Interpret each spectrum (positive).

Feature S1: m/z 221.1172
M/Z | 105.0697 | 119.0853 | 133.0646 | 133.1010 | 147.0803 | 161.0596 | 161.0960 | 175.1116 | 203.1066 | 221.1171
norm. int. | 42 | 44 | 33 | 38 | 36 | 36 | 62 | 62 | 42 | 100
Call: Fragments: 175.1116 C12H15O+, 161.0960 C11H13O+, 119.0853 C9H11+. Level 3: related to the [M+H]+ ion of Terrecyclic Acid, C=C1C(=O)CC2C3CCC(C(=O)O)C12CC3(C)C, with -C2H4 (-28.0313 Da). That gives C13H16O3 ([M+H]+). The scaffold is a hypothesis. RT 4.9 min.

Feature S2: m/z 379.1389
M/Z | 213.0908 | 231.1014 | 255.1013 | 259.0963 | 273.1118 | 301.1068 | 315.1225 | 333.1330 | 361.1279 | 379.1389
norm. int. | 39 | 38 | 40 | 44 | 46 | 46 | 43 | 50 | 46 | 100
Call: Peaks explained: 361.1279 C19H21O7+, 333.1330 C18H21O6+. The ion is C19H23O8+. (p = 1.00). RT 5.1 min.

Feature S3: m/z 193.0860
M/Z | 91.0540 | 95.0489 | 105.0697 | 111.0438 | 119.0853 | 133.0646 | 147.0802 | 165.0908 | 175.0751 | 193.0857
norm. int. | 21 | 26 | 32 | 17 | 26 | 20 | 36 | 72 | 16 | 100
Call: Peaks explained: 165.0908 C10H13O2+, 147.0802 C10H11O+, 119.0853 C9H11+, 105.0697 C8H9+, 95.0489 C6H7O+, 91.0540 C7H7+. The ion is C11H13O3+. (p = 1.00). RT 5.1 min.

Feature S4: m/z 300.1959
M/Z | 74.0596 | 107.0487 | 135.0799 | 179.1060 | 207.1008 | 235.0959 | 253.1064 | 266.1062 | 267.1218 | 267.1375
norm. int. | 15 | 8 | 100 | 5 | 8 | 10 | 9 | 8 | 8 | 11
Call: Main product ions: 179.1060 C11H15O2+, 135.0799 C9H11O+, 107.0487 C7H7O+, 74.0596 C3H8NO+. Likely formula C19H25NO2 ([M+H]+, ion C19H26NO2+). (p = 0.96). RT 5.1 min.

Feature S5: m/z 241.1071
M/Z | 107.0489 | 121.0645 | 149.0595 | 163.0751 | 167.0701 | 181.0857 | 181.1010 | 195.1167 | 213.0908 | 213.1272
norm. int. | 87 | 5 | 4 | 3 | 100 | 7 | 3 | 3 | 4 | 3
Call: Fragments: 167.0701 C9H11O3+, 107.0489 C7H7O+. Likely formula C12H16O5 ([M+H]+, ion C12H17O5+). (p = 0.86). RT 5.2 min.
Possible structures for C12H16O5 [M+H]+ (probability): methyl 3-[5-(3-methoxy-3-oxopropyl)furan-2-yl]propanoate, COC(=O)CCc1ccc(CCC(=O)OC)o1, p=0.10; other, p=0.90

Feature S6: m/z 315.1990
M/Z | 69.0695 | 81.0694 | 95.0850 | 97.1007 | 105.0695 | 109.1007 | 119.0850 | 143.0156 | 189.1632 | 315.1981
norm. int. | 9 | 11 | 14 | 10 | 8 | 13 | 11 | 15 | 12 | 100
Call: The ion is best explained as C17H31O3S+. RT 5.3 min.

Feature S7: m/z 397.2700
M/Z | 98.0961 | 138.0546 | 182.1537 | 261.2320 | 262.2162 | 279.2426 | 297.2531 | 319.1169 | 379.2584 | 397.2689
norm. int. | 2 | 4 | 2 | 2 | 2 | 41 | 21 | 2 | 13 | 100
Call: Peaks explained: 379.2584 C21H35N2O4+, 297.2531 C17H33N2O2+, 279.2426 C17H31N2O+, 262.2162 C17H28NO+, 138.0546 C7H8NO2+, 98.0961 C6H12N+. Tentative composition C21H37N2O5+. (p = 0.57). RT 5.3 min.

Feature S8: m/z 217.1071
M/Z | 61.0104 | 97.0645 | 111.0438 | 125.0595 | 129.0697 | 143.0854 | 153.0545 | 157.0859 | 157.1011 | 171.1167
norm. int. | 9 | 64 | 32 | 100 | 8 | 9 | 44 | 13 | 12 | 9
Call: Peaks explained: 153.0545 C8H9O3+, 125.0595 C7H9O2+, 111.0438 C6H7O2+, 97.0645 C6H9O+. Likely formula C10H16O5 ([M+H]+, ion C10H17O5+). (p = 0.99). RT 5.4 min.

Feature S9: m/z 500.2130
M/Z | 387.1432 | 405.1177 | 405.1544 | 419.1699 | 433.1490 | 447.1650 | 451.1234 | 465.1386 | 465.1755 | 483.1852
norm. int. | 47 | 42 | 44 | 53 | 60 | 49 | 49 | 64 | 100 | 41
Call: Fragments: 465.1755 C23H29O10+, 433.1490 C22H25O9+. Likely formula C23H30O11 ([M+NH4]+, ion C23H34NO11+). (p = 0.99). RT 5.6 min.

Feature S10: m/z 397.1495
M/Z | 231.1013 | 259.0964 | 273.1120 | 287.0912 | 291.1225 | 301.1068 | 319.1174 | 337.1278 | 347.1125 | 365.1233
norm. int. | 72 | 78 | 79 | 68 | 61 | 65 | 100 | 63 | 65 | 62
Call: The ion is C19H25O9+. (p = 1.00). RT 5.6 min.

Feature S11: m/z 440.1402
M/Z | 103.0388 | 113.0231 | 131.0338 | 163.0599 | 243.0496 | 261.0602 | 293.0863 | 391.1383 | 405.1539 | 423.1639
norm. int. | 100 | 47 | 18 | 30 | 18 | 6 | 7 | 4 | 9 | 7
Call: Main product ions: 113.0231 C5H5O3+, 103.0388 C4H7O3+. Likely formula C16H22O13 ([M+NH4]+, ion C16H26NO13+). (p = 0.90). RT 5.6 min.

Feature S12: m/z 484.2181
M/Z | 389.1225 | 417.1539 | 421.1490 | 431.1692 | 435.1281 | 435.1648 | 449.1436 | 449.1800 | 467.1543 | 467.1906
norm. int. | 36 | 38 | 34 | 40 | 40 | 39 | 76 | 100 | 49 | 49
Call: Fragments: 467.1906 C23H31O10+, 449.1800 C23H29O9+. Likely formula C23H30O10 ([M+NH4]+, ion C23H34NO10+). (p = 0.96). RT 5.7 min.

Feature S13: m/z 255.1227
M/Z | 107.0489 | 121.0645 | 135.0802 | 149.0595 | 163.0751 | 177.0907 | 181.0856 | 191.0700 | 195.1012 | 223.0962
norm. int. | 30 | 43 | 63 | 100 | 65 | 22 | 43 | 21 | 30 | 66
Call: Fragments: 223.0962 C12H15O4+, 149.0595 C9H9O2+. Likely formula C13H18O5 ([M+H]+, ion C13H19O5+). (p = 0.85). RT 5.8 min.

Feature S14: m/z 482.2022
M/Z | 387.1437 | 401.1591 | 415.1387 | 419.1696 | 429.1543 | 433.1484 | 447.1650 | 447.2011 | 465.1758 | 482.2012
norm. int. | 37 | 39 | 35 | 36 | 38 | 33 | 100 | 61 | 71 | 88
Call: Peaks explained: 465.1758 C23H29O10+, 447.1650 C23H27O9+, 401.1591 C22H25O7+. The ion is C23H32NO10+. (p = 0.99). RT 5.8 min.

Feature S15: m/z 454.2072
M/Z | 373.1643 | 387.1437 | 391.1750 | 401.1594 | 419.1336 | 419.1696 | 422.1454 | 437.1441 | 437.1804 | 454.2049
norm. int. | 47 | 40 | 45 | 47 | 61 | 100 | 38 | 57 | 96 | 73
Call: The ion is C22H32NO9+. (p = 0.99). RT 5.9 min.

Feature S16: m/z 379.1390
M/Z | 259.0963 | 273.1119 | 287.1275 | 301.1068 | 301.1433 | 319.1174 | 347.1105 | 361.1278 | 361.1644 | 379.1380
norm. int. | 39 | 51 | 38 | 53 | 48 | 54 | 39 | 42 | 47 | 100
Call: Peaks explained: 361.1278 C19H21O7+, 319.1174 C17H19O6+, 301.1433 C18H21O4+, 301.1068 C17H17O5+, 273.1119 C16H17O4+, 259.0963 C15H15O4+. The ion is C19H23O8+. (p = 1.00). RT 6.0 min.

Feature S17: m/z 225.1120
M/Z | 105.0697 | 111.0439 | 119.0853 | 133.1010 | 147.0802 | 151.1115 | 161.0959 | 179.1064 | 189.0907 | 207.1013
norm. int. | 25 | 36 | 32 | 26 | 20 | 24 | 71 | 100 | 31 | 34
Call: Peaks explained: 207.1013 C12H15O3+, 179.1064 C11H15O2+, 161.0959 C11H13O+. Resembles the [M+H]+ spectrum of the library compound (CC(C(=O)O)=C1CCC2(C)CCC(O)C(C)C2C1=O, m/z 267.1591); the precursor differs by -C3H6. Ion C12H17O4+, neutral C12H16O4. The scaffold is a hypothesis. RT 6.0 min.

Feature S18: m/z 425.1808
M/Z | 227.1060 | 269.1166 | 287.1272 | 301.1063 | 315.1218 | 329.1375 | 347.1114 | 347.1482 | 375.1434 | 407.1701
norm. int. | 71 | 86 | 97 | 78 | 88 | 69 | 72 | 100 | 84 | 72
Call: Main product ions: 347.1482 C19H23O6+, 315.1218 C18H19O5+, 287.1272 C17H19O4+. Likely formula C21H28O9 ([M+H]+, ion C21H29O9+). (p = 0.94). RT 6.2 min.

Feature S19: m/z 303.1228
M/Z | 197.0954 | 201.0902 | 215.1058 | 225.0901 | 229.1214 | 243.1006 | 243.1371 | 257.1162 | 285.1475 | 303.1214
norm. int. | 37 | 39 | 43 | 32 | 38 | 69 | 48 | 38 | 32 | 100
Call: The ion is C17H19O5+. May be an in-source fragment. (p = 1.00). RT 6.3 min.

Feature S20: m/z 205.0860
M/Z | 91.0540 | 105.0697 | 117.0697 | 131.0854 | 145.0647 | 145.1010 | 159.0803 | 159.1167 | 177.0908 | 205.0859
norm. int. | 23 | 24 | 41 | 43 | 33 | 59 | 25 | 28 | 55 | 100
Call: Peaks explained: 177.0908 C11H13O2+, 131.0854 C10H11+, 117.0697 C9H9+. The ion is C12H13O3+. (p = 1.00). RT 6.4 min.

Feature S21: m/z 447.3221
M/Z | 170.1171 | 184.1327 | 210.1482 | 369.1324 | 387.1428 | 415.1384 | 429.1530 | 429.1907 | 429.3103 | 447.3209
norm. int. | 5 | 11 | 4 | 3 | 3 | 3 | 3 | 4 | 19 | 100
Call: Assigned ions: 429.3103 C26H41N2O3+, 210.1482 C12H20NO2+, 184.1327 C10H18NO2+, 170.1171 C9H16NO2+. Tentative composition C26H43N2O4+. (p = 0.72). RT 6.5 min.

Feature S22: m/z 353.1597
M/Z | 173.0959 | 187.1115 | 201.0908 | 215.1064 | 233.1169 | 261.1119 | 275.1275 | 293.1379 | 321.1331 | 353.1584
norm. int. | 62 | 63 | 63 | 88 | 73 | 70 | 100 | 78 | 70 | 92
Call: Peaks explained: 293.1379 C16H21O5+, 275.1275 C16H19O4+, 233.1169 C14H17O3+, 215.1064 C14H15O2+. Likely formula C18H24O7 ([M+H]+, ion C18H25O7+). (p = 0.85). RT 6.6 min.

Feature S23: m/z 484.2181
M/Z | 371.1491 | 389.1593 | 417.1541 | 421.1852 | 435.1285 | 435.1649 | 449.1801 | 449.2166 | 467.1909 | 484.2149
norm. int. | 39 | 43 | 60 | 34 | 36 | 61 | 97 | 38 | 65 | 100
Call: Assigned ions: 467.1909 C23H31O10+, 449.1801 C23H29O9+. Likely formula C23H30O10 ([M+NH4]+, ion C23H34NO10+). (p = 0.95). RT 6.6 min.

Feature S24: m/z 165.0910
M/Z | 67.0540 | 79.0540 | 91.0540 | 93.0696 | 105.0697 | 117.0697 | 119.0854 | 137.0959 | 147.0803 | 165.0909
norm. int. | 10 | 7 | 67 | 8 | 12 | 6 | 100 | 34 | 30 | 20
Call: Assigned ions: 147.0803 C10H11O+, 137.0959 C9H13O+, 119.0854 C9H11+, 105.0697 C8H9+, 91.0540 C7H7+, 67.0540 C5H7+. The ion is C10H13O2+. (p = 1.00). RT 6.8 min.

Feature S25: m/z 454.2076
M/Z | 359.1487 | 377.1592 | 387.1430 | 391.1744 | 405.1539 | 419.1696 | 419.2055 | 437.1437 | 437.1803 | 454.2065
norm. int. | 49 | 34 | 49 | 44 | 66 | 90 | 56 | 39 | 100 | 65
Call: Fragments: 437.1803 C22H29O9+, 419.1696 C22H27O8+, 405.1539 C21H25O8+. The ion is C22H32NO9+. (p = 1.00). RT 6.8 min.

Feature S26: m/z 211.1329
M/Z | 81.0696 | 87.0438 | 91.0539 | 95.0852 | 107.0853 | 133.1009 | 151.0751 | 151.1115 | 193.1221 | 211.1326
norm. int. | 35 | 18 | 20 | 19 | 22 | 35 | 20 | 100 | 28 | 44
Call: Neutral losses: H2O (water) to 193.1221, C2H4O2 (acetic acid) to 151.1115. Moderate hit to Jasmonic acid, CCC=CCC1C(=O)CCC1CC(=O)O; C12H18O3 as [M+H]+. The formula is firmer than the structure. RT 6.9 min.

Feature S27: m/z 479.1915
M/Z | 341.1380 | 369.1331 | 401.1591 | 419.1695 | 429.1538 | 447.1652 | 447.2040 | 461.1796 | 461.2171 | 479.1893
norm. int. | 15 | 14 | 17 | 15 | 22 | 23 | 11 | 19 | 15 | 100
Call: Peaks explained: 461.1796 C24H29O9+, 447.1652 C23H27O9+, 429.1538 C23H25O8+. Likely formula C24H30O10 ([M+H]+, ion C24H31O10+). (p = 0.83). RT 7.0 min.

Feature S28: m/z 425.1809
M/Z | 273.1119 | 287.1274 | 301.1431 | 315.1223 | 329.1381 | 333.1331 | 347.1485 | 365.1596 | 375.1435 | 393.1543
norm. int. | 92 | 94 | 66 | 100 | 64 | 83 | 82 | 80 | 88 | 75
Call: Main product ions: 315.1223 C18H19O5+, 287.1274 C17H19O4+, 273.1119 C16H17O4+. Likely formula C21H28O9 ([M+H]+, ion C21H29O9+). (p = 0.94). RT 7.2 min.

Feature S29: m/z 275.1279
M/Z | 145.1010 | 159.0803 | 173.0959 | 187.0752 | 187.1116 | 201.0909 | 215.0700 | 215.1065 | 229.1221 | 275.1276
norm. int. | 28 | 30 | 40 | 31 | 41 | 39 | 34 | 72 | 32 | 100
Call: Assigned ions: 215.1065 C14H15O2+, 187.1116 C13H15O+, 173.0959 C12H13O+. The ion is C16H19O4+. (p = 1.00). RT 7.2 min.

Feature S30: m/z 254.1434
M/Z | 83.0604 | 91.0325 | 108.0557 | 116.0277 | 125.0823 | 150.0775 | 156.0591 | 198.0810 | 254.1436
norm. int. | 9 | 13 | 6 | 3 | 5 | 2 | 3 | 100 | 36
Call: Peaks explained: 198.0810 C7H12N5S+, 91.0325 C2H7N2S+. Neutral formula C11H19N5S ([M+H]+); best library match Irgarol, SMILES CSc1nc(NC2CC2)nc(NC(C)(C)C)n1. RT 7.4 min.

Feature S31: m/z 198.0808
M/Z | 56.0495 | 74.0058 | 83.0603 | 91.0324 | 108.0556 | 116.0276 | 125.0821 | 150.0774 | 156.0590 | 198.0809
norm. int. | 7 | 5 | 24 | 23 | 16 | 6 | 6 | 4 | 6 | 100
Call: Fragment formulas: 156.0590 C6H10N3S+, 125.0821 C5H9N4+, 108.0556 C5H6N3+, 91.0324 C2H7N2S+, 83.0603 C4H7N2+, 56.0495 C3H6N+. The ion is C7H12N5S+. (p = 1.00). RT 7.4 min.

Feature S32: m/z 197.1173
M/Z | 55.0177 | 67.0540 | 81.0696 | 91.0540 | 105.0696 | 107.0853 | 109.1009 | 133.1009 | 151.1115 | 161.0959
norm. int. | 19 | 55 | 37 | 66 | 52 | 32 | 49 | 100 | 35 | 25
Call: Assigned ions: 133.1009 C10H13+, 91.0540 C7H7+, 67.0540 C5H7+. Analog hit: 3-hydroxy-4-decenoic acid | CCCCCC=CC(O)CC(=O)O | [M+H-H2O]+ | delta +27.9949 | +CO. That gives C11H17O3+. Treat the relationship as a lead only. RT 7.8 min.

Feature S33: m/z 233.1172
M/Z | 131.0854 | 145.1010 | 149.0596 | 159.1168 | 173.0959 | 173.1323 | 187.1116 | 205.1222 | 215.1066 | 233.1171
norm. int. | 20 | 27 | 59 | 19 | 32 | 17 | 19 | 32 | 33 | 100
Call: Fragment formulas: 215.1066 C14H15O2+, 149.0596 C9H9O2+. Level 3: related to the [M+H-H2O]+ ion of parthenolide, C=C1C(=O)OC2C1CCC(C)=CCCC1(C)OC21, with +O -CH2 (+1.9793 Da). Ion formula C14H17O3+. The formula is firmer than the structure. RT 7.9 min.

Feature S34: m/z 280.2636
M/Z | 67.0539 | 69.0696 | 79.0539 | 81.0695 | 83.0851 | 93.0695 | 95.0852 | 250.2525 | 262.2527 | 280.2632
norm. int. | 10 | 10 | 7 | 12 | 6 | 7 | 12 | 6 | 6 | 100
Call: The ion is C18H34NO+. (p = 0.99). RT 8.3 min.

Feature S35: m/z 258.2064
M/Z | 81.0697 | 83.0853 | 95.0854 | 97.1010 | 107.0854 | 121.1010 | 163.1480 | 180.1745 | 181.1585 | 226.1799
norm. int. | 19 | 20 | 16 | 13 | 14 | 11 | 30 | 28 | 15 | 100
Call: Fragment formulas: 226.1799 C13H24NO2+, 163.1480 C12H19+. The ion is C14H28NO3+. Likely class: Fatty Acyls. (p = 1.00). RT 8.6 min.

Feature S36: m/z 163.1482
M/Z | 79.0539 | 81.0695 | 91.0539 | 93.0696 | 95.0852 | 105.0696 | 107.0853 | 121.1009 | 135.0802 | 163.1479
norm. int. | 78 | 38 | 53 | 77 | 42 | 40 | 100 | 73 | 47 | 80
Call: Main product ions: 107.0853 C8H11+, 93.0696 C7H9+, 79.0539 C6H7+. The ion is C12H19+. (p = 1.00). RT 8.6 min.

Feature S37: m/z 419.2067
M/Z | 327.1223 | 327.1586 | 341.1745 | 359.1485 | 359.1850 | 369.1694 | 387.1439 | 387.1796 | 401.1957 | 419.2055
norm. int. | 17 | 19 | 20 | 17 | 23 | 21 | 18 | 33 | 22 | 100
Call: Assigned ions: 401.1957 C23H29O6+, 387.1796 C22H27O6+, 369.1694 C22H25O5+, 359.1850 C21H27O5+, 341.1745 C21H25O4+, 327.1586 C20H23O4+. The ion is C23H31O7+. Likely class: Prenol lipids. (p = 0.99). RT 8.6 min.

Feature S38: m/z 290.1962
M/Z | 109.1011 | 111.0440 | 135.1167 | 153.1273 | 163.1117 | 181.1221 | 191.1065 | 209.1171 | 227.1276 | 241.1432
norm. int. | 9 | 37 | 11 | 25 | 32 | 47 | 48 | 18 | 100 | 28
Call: Assigned ions: 227.1276 C12H19O4+, 191.1065 C12H15O2+, 181.1221 C11H17O2+, 163.1117 C11H15O+, 153.1273 C10H17O+, 111.0440 C6H7O2+. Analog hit: 4-Oxododecanedioic acid | O=C(O)CCCCCCCC(=O)CCC(=O)O | [M+NH4]+ | delta +28.0313 | +C2H4. Likely C14H24O5, observed as [M+NH4]+. Likely change: C2H4 more (chain two carbons longer, or two methyls). The link is tentative. RT 8.7 min.

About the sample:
MS platform: Orbitrap Fusion Lumos
Method: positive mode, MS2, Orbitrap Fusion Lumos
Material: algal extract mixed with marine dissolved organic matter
Project: DOM LCMS-Interlab Study 2021 Lab5, version 2
